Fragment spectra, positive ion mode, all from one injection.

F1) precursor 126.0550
70.0658[38] C4H8N+ loss of C2O2|80.0501[79] C5H6N+ loss of CH2O2|81.0341[56] C5H5O+ loss of CH3NO|81.0705[107]|84.0450[641] C4H6NO+ loss of C2H2O|84.9602[210]|96.0448[67] C5H6NO+ loss of CH2O|98.0604[107] C5H8NO+ loss of CO|102.9706[65]|108.0447[173] C6H6NO+ loss of H2O|108.0639[64]|109.0651[59]|120.9810[59]|126.0551[1000] C6H8NO2+ precursor
Result: Composition C6H8NO2+; not identified further. May be an in-source fragment. Estimated probability 0.95. RT = 4.1 min

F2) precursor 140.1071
72.0815[167] C4H10N+ loss of C4H4O|81.0341[104] C5H5O+ loss of C3H9N|81.0705[155] C6H9+ loss of C2H5NO|84.0450[97] C4H6NO+ loss of C4H8|93.0704[55] C7H9+ loss of CH5NO|95.0860[1000] C7H11+ loss of CH3NO|97.1016[136] C7H13+ loss of HNCO|98.0604[107] C5H8NO+ loss of C3H6|98.0968[132] C6H12N+ loss of C2H2O|112.0760[44] C6H10NO+ loss of C2H4|122.0966[50] C8H12N+ loss of H2O|123.0806[398] C8H11O+ loss of NH3|140.1070[695] C8H14NO+ precursor
Result: Composition C8H14NO+; not identified further. Estimated probability 1.00. RT = 4.7 min

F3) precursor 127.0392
81.0341[1000] C5H5O+ loss of CH2O2|109.0287[264] C6H5O2+ loss of H2O|112.0158[40]|127.0391[305] C6H7O3+ precursor
Result: Composition C6H7O3+; not identified further. Estimated probability 1.00. RT = 4.6 min

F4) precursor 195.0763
70.0658[125] C4H8N+|125.0711[1000] C6H9N2O+ loss of C3H2O2|136.0476[33]|153.0658[137] C7H9N2O2+ loss of C2H2O|171.0764[31]|195.0765[404] C9H11N2O3+ precursor
Result: Composition C9H11N2O3+; not identified further. Estimated probability 1.00. RT = 3.9 min

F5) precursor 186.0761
80.0501[71] C5H6N+|84.0450[500] C4H6NO+|86.0607[70] C4H8NO+|98.0605[131] C5H8NO+ loss of C3H4O3|112.0760[199] C6H10NO+ loss of C2H2O3|114.0552[117] C5H8NO2+ loss of C3H4O2|124.0395[70] C6H6NO2+ loss of C2H6O2|124.0758[62] C7H10NO+ loss of CH2O3|126.0551[1000] C6H8NO2+ loss of C2H4O2|138.0550[59] C7H8NO2+ loss of CH4O2|140.0706[536] C7H10NO2+ loss of CH2O2|144.0656[222] C6H10NO3+ loss of C2H2O|168.0656[156] C8H10NO3+ loss of H2O|186.0766[253] C8H12NO4+ precursor
Result: Composition C8H12NO4+; not identified further. Estimated probability 1.00. RT = 4.8 min.
Possible structures (probability): CC(=O)NC1C2OCC(O2)C(O)C1O as [M+H-H2O]+, p=6%; N-acetylglucosamine, CC(=O)NC1C(O)OC(CO)C(O)C1O as [M+H-2H2O]+, p=5%; CC(=O)NC1=CC(O)C(CO)OC1O as [M+H-H2O]+, p=3%; not listed, p=86%

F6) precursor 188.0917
71.0498[276] C4H7O+|72.0450[60] C3H6NO+|90.0554[131] C3H8NO2+ loss of C5H6O2|100.0761[76] C5H10NO+ loss of C3H4O3|124.0759[42] C7H10NO+ loss of CH2O2 + H2O|128.0707[1000] C6H10NO2+ loss of C2H4O2|142.0863[47] C7H12NO2+ loss of CH2O2|160.0969[47] C7H14NO3+ loss of CO|170.0811[102] C8H12NO3+ loss of H2O|188.0915[142] C8H14NO4+ precursor
Result: Likely formula C8H13NO4 ([M+H]+, ion C8H14NO4+). Estimated probability 0.75. RT = 5.0 min

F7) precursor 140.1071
72.0814[162] C4H10N+ loss of C4H4O|74.0971[75] C4H12N+ loss of C4H2O|81.0341[104] C5H5O+ loss of C3H9N|81.0704[145] C6H9+ loss of C2H5NO|84.0450[103] C4H6NO+ loss of C4H8|93.0704[54] C7H9+ loss of CH5NO|95.0860[1000] C7H11+ loss of CH3NO|97.1016[150] C7H13+ loss of HNCO|98.0605[117] C5H8NO+ loss of C3H6|98.0968[138] C6H12N+ loss of C2H2O|116.9664[131]|122.0966[53] C8H12N+ loss of H2O|123.0806[387] C8H11O+ loss of NH3|140.1070[691] C8H14NO+ precursor
Result: Composition C8H14NO+; not identified further. Estimated probability 1.00. RT = 3.9 min

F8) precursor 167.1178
83.0609[392] C4H7N2+ loss of C5H8O|84.0450[187] C4H6NO+ loss of C5H9N|107.0859[98] C8H11+ loss of CH4N2O|107.9063[99]|121.0843[106]|121.1014[62]|125.0711[548] C6H9N2O+ loss of C3H6|125.1073[114] C7H13N2+ loss of C2H2O|125.9168[52]|139.0866[55] C7H11N2O+ loss of C2H4|143.9271[177]|149.0596[60]|149.1071[164] C9H13N2+ loss of H2O|167.1179[1000] C9H15N2O+ precursor
Result: Likely formula C9H14N2O ([M+H]+, ion C9H15N2O+). Estimated probability 0.72. RT = 5.1 min

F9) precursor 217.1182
72.0451[354] C3H6NO+|86.0606[319] C4H8NO+|104.0710[304] C4H10NO2+|114.0553[1000] C5H8NO2+|124.0761[131] C7H10NO+ loss of C2H7NO3|128.0706[203] C6H10NO2+ loss of C3H7NO2|140.0706[504] C7H10NO2+ loss of C2H7NO2|142.0864[650] C7H12NO2+ loss of C2H5NO2|144.0654[209] C6H10NO3+ loss of C3H7NO|157.0414[221]|158.0813[223] C7H12NO3+ loss of C2H5NO|160.0971[220] C7H14NO3+ loss of C2H3NO|199.1077[225] C9H15N2O3+ loss of H2O|217.1196[122] C9H17N2O4+ precursor
Result: Likely formula C9H16N2O4 ([M+H]+, ion C9H17N2O4+). Estimated probability 0.95. RT = 4.9 min.
Possible structures for C9H16N2O4 [M+H]+ (probability): 4-(3-acetamidopropanoylamino)butanoic acid, CC(=O)NCCC(=O)NCCCC(=O)O (in silico), p=16%; 4-(2-acetamidopropanoylamino)butanoic acid, CC(=O)NC(C)C(=O)NCCCC(=O)O, p=5%; not listed, p=79%

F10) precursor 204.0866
84.0450[538] C4H6NO+|86.0606[107] C4H8NO+|96.0449[142] C5H6NO+|97.0289[49] C5H5O2+|98.0605[117] C5H8NO+|126.0552[673] C6H8NO2+ loss of C2H6O3|138.0551[1000] C7H8NO2+ loss of CH6O3|140.0706[131] C7H10NO2+ loss of CH2O2 + H2O|144.0656[303] C6H10NO3+ loss of C2H4O2|158.1176[145]|168.0655[159] C8H10NO3+ loss of 2 H2O|186.0763[87] C8H12NO4+ loss of H2O|186.1023[46]|204.0862[67] C8H14NO5+ precursor
Result: Composition C8H14NO5+; not identified further. Estimated probability 1.00. RT = 4.0 min

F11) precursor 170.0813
71.0499[120] C4H7O+ loss of C4H5NO2|79.0549[320] C6H7+ loss of C2H5NO3|81.0705[466] C6H9+ loss of C2H3NO3|82.0658[284] C5H8N+ loss of C3H4O3|84.0450[190] C4H6NO+ loss of C4H6O2|96.0813[244] C6H10N+ loss of C2H2O3|97.0653[126] C6H9O+ loss of C2H3NO2|100.0762[259] C5H10NO+ loss of C3H2O2|110.0605[122] C6H8NO+ loss of C2H4O2|124.0760[1000] C7H10NO+ loss of CH2O2|128.0708[386] C6H10NO2+ loss of C2H2O|142.0865[189] C7H12NO2+ loss of CO|152.0707[328] C8H10NO2+ loss of H2O|170.0809[500] C8H12NO3+ precursor
Result: Composition C8H12NO3+; not identified further. Estimated probability 0.98. RT = 4.7 min

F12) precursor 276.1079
84.0450[74] C4H6NO+|96.0449[108] C5H6NO+|98.0605[85] C5H8NO+|109.0288[41] C6H5O2+|126.0551[187] C6H8NO2+|138.0550[1000] C7H8NO2+|144.0656[206] C6H10NO3+|168.0655[160] C8H10NO3+|186.0762[111] C8H12NO4+ loss of C3H6O3|276.1078[37] C11H18NO7+ precursor
Result: Composition C11H18NO7+; not identified further. Class: Organooxygen compounds. Estimated probability 1.00. RT = 5.2 min

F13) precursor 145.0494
71.0499[200] C4H7O+ loss of C2H2O3|81.0341[230] C5H5O+ loss of CH2O2 + H2O|83.0134[108] C4H3O2+ loss of C2H6O2|85.0290[346] C4H5O2+ loss of C2H4O2|85.0482[46]|97.0289[59] C5H5O2+ loss of CH4O2|98.0606[177]|99.0446[1000] C5H7O2+ loss of CH2O2|99.0638[733]|109.0288[545] C6H5O2+ loss of 2 H2O|121.9663[47]|122.0196[84]|127.0392[371] C6H7O3+ loss of H2O|145.0502[299] C6H9O4+ precursor
Result: Composition C6H9O4+; not identified further. Estimated probability 1.00. RT = 4.9 min

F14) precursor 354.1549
80.0501[12] C5H6N+|81.0339[10]|97.0289[34] C5H5O2+|115.0545[14] C9H7+|147.0803[9]|160.0756[27] C10H10NO+|174.0912[20] C11H12NO+|178.0862[158] C10H12NO2+|192.1017[120] C11H14NO2+|204.1018[33] C12H14NO2+|218.1175[29] C13H16NO2+|322.1287[243] C16H20NO6+ loss of CH4O|336.1440[273] C17H22NO6+ loss of H2O|354.1547[1000] C17H24NO7+ precursor
Result: Composition C17H24NO7+; not identified further. Estimated probability 0.99. RT = 4.8 min

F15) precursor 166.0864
103.0547[64] C8H7+ loss of CH5NO2|120.0810[1000] C8H10N+ loss of CH2O2|138.0549[52] C7H8NO2+ loss of C2H4|139.0503[37]|166.0864[142] C9H12NO2+ precursor
Result: Composition C9H12NO2+; not identified further. Class: Carboxylic acids and derivatives. Estimated probability 1.00. RT = 4.4 min

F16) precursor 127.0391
71.0498[59] C4H7O+ loss of C2O2|81.0341[390] C5H5O+ loss of CH2O2|81.0705[65]|82.0656[33]|84.0450[31]|85.0290[24]|99.0445[52] C5H7O2+ loss of CO|99.0920[38]|109.0288[805] C6H5O2+ loss of H2O|109.0651[25]|109.9768[24]|110.0241[43]|127.0393[1000] C6H7O3+ precursor
Result: Composition C6H7O3+; not identified further. Estimated probability 1.00. RT = 4.2 min

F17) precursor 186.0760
84.0449[289] C4H6NO+|96.0448[204] C5H6NO+ loss of C3H6O3|97.0288[72] C5H5O2+ loss of C3H7NO2|98.0605[193] C5H8NO+ loss of C3H4O3|109.0287[67] C6H5O2+ loss of C2H7NO2|114.0552[68] C5H8NO2+ loss of C3H4O2|124.0394[82] C6H6NO2+ loss of C2H6O2|126.0551[723] C6H8NO2+ loss of C2H4O2|127.0391[47] C6H7O3+ loss of C2H5NO|138.0550[1000] C7H8NO2+ loss of CH4O2|140.0706[79] C7H10NO2+ loss of CH2O2|144.0655[466] C6H10NO3+ loss of C2H2O|168.0654[184] C8H10NO3+ loss of H2O|186.0762[209] C8H12NO4+ precursor
Result: Composition C8H12NO4+; not identified further. Estimated probability 1.00. RT = 4.1 min.
Possible structures (probability): N-acetylglucosamine, CC(=O)NC1C(O)OC(CO)C(O)C1O as [M+H-2H2O]+, p=30%; N-Acetyl-D-Mannosamine, CC(=O)NC(C=O)C(O)C(O)C(O)CO as [M+H-2H2O]+, p=13%; CC(=O)NC1C2OCC(O2)C(O)C1O as [M+H-H2O]+, p=9%; 2-Acetamidoglucal, CC(=O)NC1=COC(CO)C(O)C1O as [M+H-H2O]+, p=8%; CC(=O)NC1=CC(O)C(CO)OC1O as [M+H-H2O]+, p=6%; not listed, p=34%

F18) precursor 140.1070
70.0658[83] C4H8N+ loss of C4H6O|72.0814[154] C4H10N+ loss of C4H4O|81.0341[101] C5H5O+ loss of C3H9N|81.0704[156] C6H9+ loss of C2H5NO|84.0449[96] C4H6NO+ loss of C4H8|93.0704[60] C7H9+ loss of CH5NO|95.0860[1000] C7H11+ loss of CH3NO|97.1016[137] C7H13+ loss of HNCO|98.0604[104] C5H8NO+ loss of C3H6|98.0968[135] C6H12N+ loss of C2H2O|112.0760[89] C6H10NO+ loss of C2H4|122.0966[50] C8H12N+ loss of H2O|123.0806[404] C8H11O+ loss of NH3|140.1069[692] C8H14NO+ precursor
Result: Composition C8H14NO+; not identified further. Estimated probability 1.00. RT = 5.1 min

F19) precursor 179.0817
83.0609[15] C4H7N2+ loss of C5H4O2|105.0704[20] C8H9+ loss of CH2N2O2|119.0493[20] C8H7O+ loss of CH4N2O|120.0685[55] C7H8N2+•|121.0763[38] C7H9N2+ loss of C2H2O2|123.0917[18] C7H11N2+ loss of C2O2|133.0760[125] C8H9N2+ loss of CH2O2|137.0593[110] C8H9O2+ loss of CH2N2|149.0710[28] C8H9N2O+ loss of CH2O|151.0503[98] C7H7N2O2+ loss of C2H4|161.0710[348] C9H9N2O+ loss of H2O|161.1071[24]|161.1324[18]|179.0816[1000] C9H11N2O2+ precursor
Result: Composition C9H11N2O2+; not identified further. Estimated probability 0.99. RT = 4.5 min

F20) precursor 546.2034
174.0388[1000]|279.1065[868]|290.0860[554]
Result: No confident match or formula. RT = 3.9 min

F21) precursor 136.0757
91.0547[1000] C7H7+ loss of CH3NO|136.0757[358] C8H10NO+ precursor
Result: Composition C8H10NO+; not identified further. Class: Benzene and substituted derivatives. Estimated probability 1.00. RT = 4.8 min

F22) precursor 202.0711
72.0451[183] C3H6NO+|84.0450[219] C4H6NO+|96.0449[504] C5H6NO+|97.0289[92] C5H5O2+|98.0605[164] C5H8NO+|112.0396[253] C5H6NO2+ loss of C3H6O3|113.0236[226] C5H5O3+ loss of C3H7NO2|114.0553[573] C5H8NO2+ loss of C3H4O3|124.0395[317] C6H6NO2+ loss of C2H6O3|125.0235[230] C6H5O3+ loss of C2H7NO2|142.0499[1000] C6H8NO3+ loss of C2H4O2|142.0863[185]|160.0605[182] C6H10NO4+ loss of C2H2O|184.0605[342] C8H10NO4+ loss of H2O
Result: Composition C8H12NO5+; not identified further. Estimated probability 1.00. RT = 5.1 min.
Possible structures (probability): CC(=O)NC1C(=O)OC(CO)C(O)C1O as [M+H-H2O]+, p=22%; CC(=O)NC1=CC(O)C(CO)OC1=O as [M+H]+, p=12%; CC(=O)NC1C2OCC(O2)C2OC12O as [M+H]+, p=5%; not listed, p=61%

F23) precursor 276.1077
84.0450[114] C4H6NO+|96.0448[115] C5H6NO+|97.0289[31]|98.0604[77] C5H8NO+|109.0287[37]|126.0551[249] C6H8NO2+|138.0549[1000] C7H8NO2+|144.0655[214] C6H10NO3+|168.0655[160] C8H10NO3+|186.0760[105] C8H12NO4+ loss of C3H6O3|276.1068[31] C11H18NO7+ precursor
Result: Composition C11H18NO7+; not identified further. Estimated probability 1.00. RT = 4.0 min

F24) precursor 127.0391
71.0498[60] C4H7O+ loss of C2O2|81.0341[398] C5H5O+ loss of CH2O2|81.0704[45]|84.0449[30]|85.0289[40] C4H5O2+ loss of C2H2O|85.0483[25]|99.0445[60] C5H7O2+ loss of CO|109.0287[787] C6H5O2+ loss of H2O|110.0240[40]|127.0392[1000] C6H7O3+ precursor
Result: Composition C6H7O3+; not identified further. Estimated probability 1.00. RT = 3.8 min

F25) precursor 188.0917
71.0498[289] C4H7O+|72.0450[68] C3H6NO+|90.0554[139] C3H8NO2+ loss of C5H6O2|93.0577[48]|100.0761[72] C5H10NO+ loss of C3H4O3|124.0758[33]|128.0707[1000] C6H10NO2+ loss of C2H4O2|142.0863[38]|160.0757[55]|160.0969[49] C7H14NO3+ loss of CO|170.0811[77] C8H12NO3+ loss of H2O|188.0916[129] C8H14NO4+ precursor
Result: Likely formula C8H13NO4 ([M+H]+, ion C8H14NO4+). Estimated probability 0.75. RT = 4.1 min

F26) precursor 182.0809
82.0658[174] C5H8N+|83.0499[146] C5H7O+ loss of C4H5NO2|94.0656[151] C6H8N+ loss of C3H4O3|110.0604[882] C6H8NO+ loss of C3H4O2|122.0603[282] C7H8NO+ loss of C2H4O2|123.0557[195]|136.0758[683] C8H10NO+ loss of CH2O2|137.0711[147]|138.0914[142] C8H12NO+ loss of CO2|154.0865[217] C8H12NO2+ loss of CO|164.0704[464] C9H10NO2+ loss of H2O|164.1068[170]|167.0439[449]|182.0818[1000] C9H12NO3+ precursor
Result: Likely formula C9H11NO3 ([M+H]+, ion C9H12NO3+). Estimated probability 0.84. RT = 5.0 min

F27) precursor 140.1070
72.0814[164] C4H10N+ loss of C4H4O|74.0971[64] C4H12N+ loss of C4H2O|81.0341[102] C5H5O+ loss of C3H9N|81.0704[144] C6H9+ loss of C2H5NO|84.0449[106] C4H6NO+ loss of C4H8|93.0703[55] C7H9+ loss of CH5NO|95.0860[1000] C7H11+ loss of CH3NO|97.1016[126] C7H13+ loss of HNCO|98.0604[107] C5H8NO+ loss of C3H6|98.0968[129] C6H12N+ loss of C2H2O|116.9663[162]|122.0966[50] C8H12N+ loss of H2O|123.0806[383] C8H11O+ loss of NH3|140.1069[663] C8H14NO+ precursor
Result: Composition C8H14NO+; not identified further. Estimated probability 1.00. RT = 4.3 min

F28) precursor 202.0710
72.0451[336] C3H6NO+|84.0450[260] C4H6NO+|96.0449[854] C5H6NO+|98.0606[300] C5H8NO+|100.0398[205] C4H6NO2+|112.0397[418] C5H6NO2+ loss of C3H6O3|113.0236[368] C5H5O3+ loss of C3H7NO2|114.0553[635] C5H8NO2+ loss of C3H4O3|124.0395[524] C6H6NO2+ loss of C2H6O3|125.0235[370] C6H5O3+ loss of C2H7NO2|142.0500[1000] C6H8NO3+ loss of C2H4O2|156.0657[187] C7H10NO3+ loss of CH2O2|156.1384[174]|160.0608[254] C6H10NO4+ loss of C2H2O
Result: Composition C8H12NO5+; not identified further. Estimated probability 1.00. RT = 4.7 min.
Possible structures (probability): CC(=O)NC1C(=O)OC(CO)C(O)C1O as [M+H-H2O]+, p=22%; CC(=O)NC1=CC(O)C(CO)OC1=O as [M+H]+, p=12%; CC(=O)NC1C2OCC(O2)C2OC12O as [M+H]+, p=5%; not listed, p=61%

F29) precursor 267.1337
120.0810[28]|133.0761[45] C8H9N2+|138.0549[40] C7H8NO2+|161.0709[239] C9H9N2O+|179.0815[817] C9H11N2O2+ loss of C4H8O2|267.1338[1000] C13H19N2O4+ precursor
Result: Tentative composition C13H19N2O4+. Estimated probability 0.64. RT = 4.2 min

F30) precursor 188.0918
71.0498[295] C4H7O+|72.0451[66] C3H6NO+|90.0555[138] C3H8NO2+ loss of C5H6O2|100.0761[73] C5H10NO+ loss of C3H4O3|124.0759[33]|128.0707[1000] C6H10NO2+ loss of C2H4O2|142.0863[62] C7H12NO2+ loss of CH2O2|160.0968[51] C7H14NO3+ loss of CO|170.0812[79] C8H12NO3+ loss of H2O|188.0918[139] C8H14NO4+ precursor
Result: Likely formula C8H13NO4 ([M+H]+, ion C8H14NO4+). Estimated probability 0.75. RT = 4.6 min

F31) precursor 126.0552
78.0344[60] C5H4N+ loss of CH4O2|80.0501[34] C5H6N+ loss of CH2O2|81.0704[60]|83.0690[26]|84.0450[322] C4H6NO+ loss of C2H2O|84.0813[29]|84.9602[87]|96.0448[60] C5H6NO+ loss of CH2O|98.0605[37] C5H8NO+ loss of CO|102.9707[30]|108.0447[126] C6H6NO+ loss of H2O|109.0651[33]|111.0318[186] C5H5NO2+•|126.0551[1000] C6H8NO2+ precursor
Result: Composition C6H8NO2+; not identified further. Estimated probability 0.95. RT = 5.1 min

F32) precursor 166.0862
96.0449[567] C5H6NO+ loss of C4H6O|98.0605[151] C5H8NO+ loss of C4H4O|103.0547[68] C8H7+ loss of CH5NO2|105.0612[47]|120.0810[1000] C8H10N+ loss of CH2O2|121.0844[258]|122.0605[55] C7H8NO+ loss of C2H4O|122.0879[739]|126.0551[386] C6H8NO2+ loss of C3H4|136.0758[187] C8H10NO+ loss of CH2O|138.0550[799] C7H8NO2+ loss of C2H4|140.0708[77] C7H10NO2+ loss of C2H2|150.0547[44] C8H8NO2+ loss of CH4|150.0913[159]
Result: Composition C9H12NO2+; not identified further. Estimated probability 0.99. RT = 3.9 min

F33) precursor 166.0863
81.0339[74] C5H5O+ loss of C4H7NO|96.0449[128] C5H6NO+ loss of C4H6O|98.0605[368] C5H8NO+ loss of C4H4O|108.0448[153] C6H6NO+ loss of C3H6O|109.0288[139] C6H5O2+ loss of C3H7N|112.0396[155] C5H6NO2+ loss of C4H6|112.0761[88] C6H10NO+ loss of C3H2O|122.0602[114] C7H8NO+ loss of C2H4O|124.0398[90] C6H6NO2+ loss of C3H6|126.0552[1000] C6H8NO2+ loss of C3H4|138.0550[116] C7H8NO2+ loss of C2H4|140.0705[118] C7H10NO2+ loss of C2H2|150.0548[184] C8H8NO2+ loss of CH4|150.0912[229]
Result: Composition C9H12NO2+; not identified further. Estimated probability 0.99. RT = 4.7 min

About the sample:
Instrument: Q Exactive
Study design: Streptomyces scabiei 87.22 was grown on three media (modified MYM, YMS and OBA) and extracted with ethyl acetate. Medium-only controls were run alongside cultures to separate strain metabolites from medium background.
Medium: modified MYM agar
Extract: ethyl acetate
Run type: medium control
Study: Streptomyces scabiei 87.22 MYMm/YMSm/OBA positive and negative ionization mode
Repository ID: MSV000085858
